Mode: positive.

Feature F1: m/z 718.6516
147.116  2.6
184.072  2.5
243.210  2.3
340.356  28.2 C22H46NO+
369.353  100.0 C27H45+
577.522  18.8 C40H67NO+•
590.656  6.1
603.537  15.9 C42H69NO+•
701.501  2.2
701.623  2.4
718.650  55.9 C49H84NO2+ (precursor)
-> The ion is C49H84NO2+. Class: Steroids and steroid derivatives. RT = 10.9 min

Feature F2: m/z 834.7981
184.071  6.2
535.507  15.6 C35H67O3+
537.521  100.0 C35H69O3+
549.485  3.6
561.522  95.8 C37H69O3+
563.497  3.9
563.543  34.0
564.634  4.6
575.505  33.6
577.519  5.4 C37H69O4+
578.508  2.3
589.531  4.0
589.556  6.5 C39H73O3+
589.585  3.1
591.558  5.5
747.496  4.0
747.819  5.8
774.586  3.2
817.774  17.0
834.793  94.6 C53H104NO5+ (precursor)
-> Likely formula C53H100O5 ([M+NH4]+, ion C53H104NO5+). Class: Glycerolipids. RT = 10.8 min

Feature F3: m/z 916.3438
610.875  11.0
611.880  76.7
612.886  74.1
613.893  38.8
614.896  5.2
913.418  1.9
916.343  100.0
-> Unassigned. RT = 10.4 min

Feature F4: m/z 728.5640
292.300  1.7
339.290  56.8 C21H39O3+
390.277  30.0
587.544  2.1
710.556  3.0
728.561  100.0 C41H79NO7P+ (precursor)
-> Lipid PE O-36:3 (C41H78NO7P, [M+H]+); chains and positions are not fixed. RT = 10.7 min

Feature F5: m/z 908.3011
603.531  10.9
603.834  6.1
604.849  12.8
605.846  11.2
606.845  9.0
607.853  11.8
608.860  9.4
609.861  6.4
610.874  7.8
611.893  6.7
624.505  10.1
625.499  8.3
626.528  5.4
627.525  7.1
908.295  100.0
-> No annotation. RT = 10.5 min

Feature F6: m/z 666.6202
147.116  2.1
369.352  100.0 C27H45+
564.642  3.0
565.648  19.2
648.624  2.3
666.618  31.5 C45H80NO2+ (precursor)
-> [M+NH4]+ of CE 18:2, C45H76O2 (rule-based lipid annotation). RT = 10.7 min

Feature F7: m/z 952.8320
203.180  0.6 C15H23+
287.240  0.5
313.256  0.8
339.287  0.9
341.304  0.7 C21H41O3+
562.634  0.5
577.516  1.4 C37H69O4+
603.534  5.8 C39H71O4+
605.554  6.1 C42H71NO+•
625.522  2.2
627.535  0.8 C41H71O4+
629.554  1.1
631.568  7.2 C41H75O4+
651.535  7.6 C43H71O4+
653.550  11.3 C43H73O4+
655.569  2.5 C43H75O4+
679.571  1.4
917.808  0.6
935.806  14.1 C61H107O6+ loss of NH3
952.840  100.0 C61H110NO6+ (precursor)
-> Formula only (level 4): ion C61H110NO6+; adduct uncertain. RT = 10.6 min

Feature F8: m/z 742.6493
149.125  3.2
175.144  4.5
215.181  2.0
287.232  2.3
341.305  4.1
369.352  100.0 C27H45+
397.379  7.9
601.513  9.1
601.540  3.4
627.542  25.6
660.954  2.8
707.583  2.9
725.504  7.0
742.658  59.5 C51H84NO2+ (precursor)
-> CE 24:6, C51H80O2, [M+NH4]+; cholesteryl ester by its class-specific fragments. The chain is known only by its carbons and double bonds. RT = 10.7 min

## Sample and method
Source: Mus musculus
Study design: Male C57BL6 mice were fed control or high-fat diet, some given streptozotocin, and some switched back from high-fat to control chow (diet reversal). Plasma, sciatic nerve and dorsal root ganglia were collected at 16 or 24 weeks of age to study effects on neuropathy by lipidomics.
Sample metadata: time: 16 weeks of age; strain: C57BL/6; treatment: high-fat diet plus streptozotocin; material: dorsal root ganglia
Project: Metabolomics Workbench ST000676 - GNPS - Effect of high fat diet and streptozotocin treatment on neuropathy
